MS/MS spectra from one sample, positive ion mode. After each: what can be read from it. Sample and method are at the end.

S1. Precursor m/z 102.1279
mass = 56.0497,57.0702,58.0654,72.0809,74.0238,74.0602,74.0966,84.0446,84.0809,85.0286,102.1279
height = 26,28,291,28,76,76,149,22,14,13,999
annotation = -,C4H9+,C3H8N+,C4H10N+,-,-,C4H12N+,-,-,-,C6H16N+ precursor
Interpretation: Likely formula C6H15N ([M+H]+, ion C6H16N+). Likely class: Organonitrogen compounds. Elutes at 9.7 min.
Candidates for C6H15N [M+H]+, with the chance of each: Triethylamine, CCN(CC)CC: 56%; hexylamine, CCCCCCN: 4%; none of these: 40%

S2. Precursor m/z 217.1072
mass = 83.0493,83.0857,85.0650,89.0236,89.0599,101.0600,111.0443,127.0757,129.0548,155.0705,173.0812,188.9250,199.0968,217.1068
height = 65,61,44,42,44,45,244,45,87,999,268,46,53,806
annotation = C5H7O+,C6H11+,C5H9O+,C3H5O3+,C4H9O2+,C5H9O2+,C6H7O2+,C7H11O2+,C6H9O3+,C8H11O3+,C8H13O4+,-,C10H15O4+,C10H17O5+ precursor
Interpretation: The ion is C10H17O5+. Elutes at 9.7 min.

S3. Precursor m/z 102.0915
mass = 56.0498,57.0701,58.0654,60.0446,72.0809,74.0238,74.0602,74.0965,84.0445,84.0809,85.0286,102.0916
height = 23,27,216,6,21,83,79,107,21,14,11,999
annotation = C3H6N+,C4H9+,C3H8N+,-,C4H10N+,-,C3H8NO+,C4H12N+,-,C5H10N+,-,C5H12NO+ precursor
Interpretation: The ion is C5H12NO+. Elutes at 9.1 min.

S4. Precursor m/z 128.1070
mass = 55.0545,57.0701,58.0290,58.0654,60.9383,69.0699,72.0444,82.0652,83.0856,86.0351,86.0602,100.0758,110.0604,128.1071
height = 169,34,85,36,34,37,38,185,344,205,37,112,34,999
annotation = C4H7+,C4H9+,C2H4NO+,C3H8N+,-,C5H9+,C3H6NO+,C5H8N+,C6H11+,-,C4H8NO+,C5H10NO+,-,C7H14NO+ precursor
Interpretation: The ion is C7H14NO+. Elutes at 9.1 min.

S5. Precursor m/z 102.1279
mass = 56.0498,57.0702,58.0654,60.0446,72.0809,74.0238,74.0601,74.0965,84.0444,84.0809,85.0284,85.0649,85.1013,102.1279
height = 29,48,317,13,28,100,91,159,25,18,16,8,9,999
annotation = -,C4H9+,C3H8N+,-,C4H10N+,-,-,C4H12N+,-,-,-,-,-,C6H16N+ precursor
Interpretation: Likely formula C6H15N ([M+H]+, ion C6H16N+). Likely class: Organonitrogen compounds. Elutes at 9.0 min.
Candidates for C6H15N [M+H]+, with the chance of each: Triethylamine, CCN(CC)CC: 56%; hexylamine, CCCCCCN: 4%; none of these: 40%

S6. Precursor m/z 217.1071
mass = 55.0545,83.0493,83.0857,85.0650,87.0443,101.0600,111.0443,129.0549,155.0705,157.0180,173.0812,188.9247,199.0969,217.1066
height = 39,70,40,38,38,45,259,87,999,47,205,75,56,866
annotation = -,C5H7O+,C6H11+,-,-,C5H9O2+,C6H7O2+,C6H9O3+,C8H11O3+,-,C8H13O4+,-,C10H15O4+,C10H17O5+ precursor
Interpretation: The ion is C10H17O5+. Elutes at 9.4 min.

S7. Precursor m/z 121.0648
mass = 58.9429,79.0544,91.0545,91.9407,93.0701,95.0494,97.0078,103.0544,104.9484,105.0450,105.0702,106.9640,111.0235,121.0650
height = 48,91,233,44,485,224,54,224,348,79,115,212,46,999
annotation = -,C6H7+,C7H7+,-,C7H9+,C6H7O+,-,C8H7+,-,-,-,-,-,C8H9O+ precursor
Interpretation: The ion is C8H9O+. Elutes at 9.3 min.

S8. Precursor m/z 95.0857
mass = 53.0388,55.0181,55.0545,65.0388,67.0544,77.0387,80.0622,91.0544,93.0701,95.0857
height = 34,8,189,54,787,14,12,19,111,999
annotation = C4H5+,-,C4H7+,C5H5+,C5H7+,-,-,-,-,C7H11+ precursor
Interpretation: The ion is C7H11+. Elutes at 9.6 min.
Candidates for C7H12O [M+H-H2O]+, with the chance of each: 2E,4Z-Heptadien-1-ol, CCC=CC=CCO: 11%; none of these: 89%

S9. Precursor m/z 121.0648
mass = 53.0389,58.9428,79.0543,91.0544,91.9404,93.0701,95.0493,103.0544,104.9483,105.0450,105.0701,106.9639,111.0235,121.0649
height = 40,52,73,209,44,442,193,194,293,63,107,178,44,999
annotation = C4H5+,-,C6H7+,C7H7+,-,C7H9+,C6H7O+,C8H7+,-,-,-,-,-,C8H9O+ precursor
Interpretation: The ion is C8H9O+. Elutes at 9.6 min.

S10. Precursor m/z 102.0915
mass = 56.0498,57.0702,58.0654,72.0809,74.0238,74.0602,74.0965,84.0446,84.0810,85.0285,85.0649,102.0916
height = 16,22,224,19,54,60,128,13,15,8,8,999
annotation = C3H6N+,C4H9+,C3H8N+,C4H10N+,-,C3H8NO+,C4H12N+,-,C5H10N+,-,-,C5H12NO+ precursor
Interpretation: The ion is C5H12NO+. Elutes at 9.5 min.

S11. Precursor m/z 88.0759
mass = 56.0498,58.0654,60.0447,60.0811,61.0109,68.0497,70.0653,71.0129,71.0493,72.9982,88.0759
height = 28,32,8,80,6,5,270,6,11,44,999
annotation = C3H6N+,C3H8N+,-,C3H10N+,-,-,C4H8N+,-,C4H7O+,-,C4H10NO+ precursor
Interpretation: Likely formula C4H9NO ([M+H]+, ion C4H10NO+). Elutes at 9.1 min.
Candidates for C4H9NO [M+H]+, with the chance of each: 3-iminobutan-2-ol, CC(=N)C(C)O: 7%; 4-iminobutan-2-ol, CC(O)CC=N: 7%; 4-iminobutan-1-ol, N=CCCCO: 5%; none of these: 81%

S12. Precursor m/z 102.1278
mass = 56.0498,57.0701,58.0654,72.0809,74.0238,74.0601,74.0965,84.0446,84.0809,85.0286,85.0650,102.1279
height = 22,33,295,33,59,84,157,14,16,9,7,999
annotation = -,C4H9+,C3H8N+,C4H10N+,-,-,C4H12N+,-,-,-,-,C6H16N+ precursor
Interpretation: Likely formula C6H15N ([M+H]+, ion C6H16N+). Likely class: Organonitrogen compounds. Elutes at 9.5 min.
Candidates for C6H15N [M+H]+, with the chance of each: Triethylamine, CCN(CC)CC: 56%; hexylamine, CCCCCCN: 4%; none of these: 40%

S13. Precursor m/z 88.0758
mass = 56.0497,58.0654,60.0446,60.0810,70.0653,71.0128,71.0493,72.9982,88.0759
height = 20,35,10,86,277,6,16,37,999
annotation = C3H6N+,C3H8N+,-,C3H10N+,C4H8N+,-,C4H7O+,-,C4H10NO+ precursor
Interpretation: Likely formula C4H9NO ([M+H]+, ion C4H10NO+). Elutes at 9.6 min.
Candidates for C4H9NO [M+H]+, with the chance of each: 2-methylazetidin-2-ol, CC1(O)CCN1: 4%; 3-aminobut-3-en-2-ol, C=C(N)C(C)O: 4%; 1-imino-2-methylpropan-2-ol, CC(C)(O)C=N: 3%; none of these: 89%

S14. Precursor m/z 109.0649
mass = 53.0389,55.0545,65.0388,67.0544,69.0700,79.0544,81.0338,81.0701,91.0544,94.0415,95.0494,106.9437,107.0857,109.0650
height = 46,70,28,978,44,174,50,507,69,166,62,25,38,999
annotation = C4H5+,C4H7+,-,C5H7+,-,C6H7+,C5H5O+,C6H9+,C7H7+,C6H6O+•,C6H7O+,-,-,C7H9O+ precursor
Interpretation: The ion is C7H9O+. Elutes at 9.4 min.

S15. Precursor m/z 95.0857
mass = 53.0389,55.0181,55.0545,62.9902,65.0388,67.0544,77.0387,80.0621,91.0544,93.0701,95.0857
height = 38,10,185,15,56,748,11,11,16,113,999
annotation = C4H5+,-,C4H7+,-,C5H5+,C5H7+,-,-,-,-,C7H11+ precursor
Interpretation: The ion is C7H11+. Elutes at 9.4 min.

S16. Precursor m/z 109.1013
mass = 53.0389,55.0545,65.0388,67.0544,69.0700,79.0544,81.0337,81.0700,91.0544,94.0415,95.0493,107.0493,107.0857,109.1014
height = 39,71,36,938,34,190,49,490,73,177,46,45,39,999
annotation = C4H5+,C4H7+,-,C5H7+,-,C6H7+,-,C6H9+,-,-,-,-,-,C8H13+ precursor
Interpretation: The ion is C8H13+. Elutes at 9.3 min.

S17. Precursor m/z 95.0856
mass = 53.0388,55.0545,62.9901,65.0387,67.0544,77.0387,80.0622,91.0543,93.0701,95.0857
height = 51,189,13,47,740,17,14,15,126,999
annotation = C4H5+,C4H7+,-,C5H5+,C5H7+,-,-,-,-,C7H11+ precursor
Interpretation: The ion is C7H11+. Elutes at 9.0 min.

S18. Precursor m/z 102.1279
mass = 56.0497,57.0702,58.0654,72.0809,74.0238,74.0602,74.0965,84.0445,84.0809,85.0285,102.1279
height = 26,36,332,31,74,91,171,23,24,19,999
annotation = -,C4H9+,C3H8N+,C4H10N+,-,-,C4H12N+,-,-,-,C6H16N+ precursor
Interpretation: Likely formula C6H15N ([M+H]+, ion C6H16N+). Likely class: Organonitrogen compounds. Elutes at 9.2 min.
Candidates for C6H15N [M+H]+, with the chance of each: Triethylamine, CCN(CC)CC: 56%; hexylamine, CCCCCCN: 4%; none of these: 40%

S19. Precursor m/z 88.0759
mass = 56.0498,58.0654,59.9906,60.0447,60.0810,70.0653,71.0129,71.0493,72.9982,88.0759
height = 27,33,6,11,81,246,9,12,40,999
annotation = C3H6N+,C3H8N+,-,C2H6NO+,C3H10N+,C4H8N+,-,C4H7O+,-,C4H10NO+ precursor
Interpretation: Likely formula C4H9NO ([M+H]+, ion C4H10NO+). Elutes at 9.2 min.
Candidates for C4H9NO [M+H]+, with the chance of each: 2-(1-Aziridinyl)ethanol, OCCN1CC1: 16%; butanal oxime, CCCC=NO: 3%; N-propylformamide, CCCNC=O: 3%; none of these: 78%

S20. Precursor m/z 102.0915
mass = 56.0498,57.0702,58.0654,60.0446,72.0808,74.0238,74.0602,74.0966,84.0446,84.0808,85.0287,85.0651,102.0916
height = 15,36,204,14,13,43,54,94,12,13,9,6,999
annotation = C3H6N+,C4H9+,C3H8N+,C2H6NO+,C4H10N+,-,C3H8NO+,C4H12N+,-,C5H10N+,-,-,C5H12NO+ precursor
Interpretation: The ion is C5H12NO+. Elutes at 8.9 min.

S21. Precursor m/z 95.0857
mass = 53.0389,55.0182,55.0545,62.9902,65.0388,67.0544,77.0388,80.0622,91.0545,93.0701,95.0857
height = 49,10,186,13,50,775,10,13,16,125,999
annotation = C4H5+,-,C4H7+,-,C5H5+,C5H7+,-,-,-,-,C7H11+ precursor
Interpretation: The ion is C7H11+. Elutes at 9.2 min.

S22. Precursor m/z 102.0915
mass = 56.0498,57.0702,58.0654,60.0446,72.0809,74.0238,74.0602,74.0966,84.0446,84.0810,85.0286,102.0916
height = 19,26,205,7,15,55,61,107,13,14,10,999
annotation = C3H6N+,C4H9+,C3H8N+,-,C4H10N+,-,C3H8NO+,C4H12N+,-,C5H10N+,-,C5H12NO+ precursor
Interpretation: The ion is C5H12NO+. Elutes at 9.3 min.

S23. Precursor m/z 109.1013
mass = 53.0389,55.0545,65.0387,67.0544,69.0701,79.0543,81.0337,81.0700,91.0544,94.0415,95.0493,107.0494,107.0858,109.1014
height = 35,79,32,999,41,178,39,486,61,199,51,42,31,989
annotation = -,C4H7+,-,C5H7+,C5H9+,C6H7+,-,C6H9+,-,-,-,-,-,C8H13+ precursor
Interpretation: The ion is C8H13+. Elutes at 9.6 min.

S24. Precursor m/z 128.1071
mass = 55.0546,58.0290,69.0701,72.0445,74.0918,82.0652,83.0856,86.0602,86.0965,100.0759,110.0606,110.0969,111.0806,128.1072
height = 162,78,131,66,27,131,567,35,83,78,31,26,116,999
annotation = C4H7+,C2H4NO+,C5H9+,C3H6NO+,-,C5H8N+,C6H11+,C4H8NO+,C5H12N+,C5H10NO+,-,C7H12N+,C7H11O+,C7H14NO+ precursor
Interpretation: The ion is C7H14NO+. Elutes at 8.9 min.

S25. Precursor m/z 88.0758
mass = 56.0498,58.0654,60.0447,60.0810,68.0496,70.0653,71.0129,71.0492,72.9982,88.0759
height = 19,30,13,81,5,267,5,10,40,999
annotation = C3H6N+,C3H8N+,C2H6NO+,C3H10N+,-,C4H8N+,-,-,-,C4H10NO+ precursor
Interpretation: The ion is C4H10NO+. Elutes at 9.4 min.

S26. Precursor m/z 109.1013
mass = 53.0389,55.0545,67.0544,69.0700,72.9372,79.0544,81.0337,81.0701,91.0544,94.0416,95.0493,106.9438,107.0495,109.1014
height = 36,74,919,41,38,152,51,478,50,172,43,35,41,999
annotation = -,C4H7+,C5H7+,C5H9+,-,C6H7+,-,C6H9+,-,-,-,-,-,C8H13+ precursor
Interpretation: The ion is C8H13+. Elutes at 8.9 min.

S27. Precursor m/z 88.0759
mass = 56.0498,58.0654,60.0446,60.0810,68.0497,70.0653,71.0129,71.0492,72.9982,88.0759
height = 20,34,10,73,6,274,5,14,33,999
annotation = C3H6N+,C3H8N+,-,C3H10N+,-,C4H8N+,-,C4H7O+,-,C4H10NO+ precursor
Interpretation: Likely formula C4H9NO ([M+H]+, ion C4H10NO+). Elutes at 8.9 min.
Candidates for C4H9NO [M+H]+, with the chance of each: 2-methylazetidin-2-ol, CC1(O)CCN1: 4%; 3-aminobut-3-en-2-ol, C=C(N)C(C)O: 4%; 1-imino-2-methylpropan-2-ol, CC(C)(O)C=N: 3%; none of these: 89%

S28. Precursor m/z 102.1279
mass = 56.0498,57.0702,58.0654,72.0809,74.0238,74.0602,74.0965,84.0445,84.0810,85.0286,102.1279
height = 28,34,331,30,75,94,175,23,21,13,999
annotation = -,C4H9+,C3H8N+,C4H10N+,-,-,C4H12N+,-,-,-,C6H16N+ precursor
Interpretation: Likely formula C6H15N ([M+H]+, ion C6H16N+). Likely class: Organonitrogen compounds. Elutes at 9.4 min.
Candidates for C6H15N [M+H]+, with the chance of each: Triethylamine, CCN(CC)CC: 56%; hexylamine, CCCCCCN: 4%; none of these: 40%

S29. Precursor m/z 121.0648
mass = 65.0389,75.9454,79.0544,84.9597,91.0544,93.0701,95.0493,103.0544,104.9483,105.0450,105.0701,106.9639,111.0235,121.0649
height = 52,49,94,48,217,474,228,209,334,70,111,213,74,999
annotation = C5H5+,-,C6H7+,-,C7H7+,C7H9+,C6H7O+,C8H7+,-,-,-,-,-,C8H9O+ precursor
Interpretation: The ion is C8H9O+. Elutes at 9.0 min.

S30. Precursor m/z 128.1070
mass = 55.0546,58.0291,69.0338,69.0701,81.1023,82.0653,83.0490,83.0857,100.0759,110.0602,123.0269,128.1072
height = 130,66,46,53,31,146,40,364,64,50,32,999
annotation = C4H7+,C2H4NO+,C4H5O+,C5H9+,-,C5H8N+,C5H7O+,C6H11+,C5H10NO+,-,-,C7H14NO+ precursor
Interpretation: The ion is C7H14NO+. Elutes at 9.5 min.
Candidates for C7H13NO [M+H]+, with the chance of each: N-Cyclohexylformamide, O=CNC1CCCCC1: 21%; none of these: 79%

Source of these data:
Acquired on: Q Exactive HF
Sample: material: river surface water; extract: solid-phase extraction (HLB disk), acetonitrile/water 10:90; method: LC-HRMS Q Exactive HF, positive mode; setting: river, Luxembourg monitoring
Dataset: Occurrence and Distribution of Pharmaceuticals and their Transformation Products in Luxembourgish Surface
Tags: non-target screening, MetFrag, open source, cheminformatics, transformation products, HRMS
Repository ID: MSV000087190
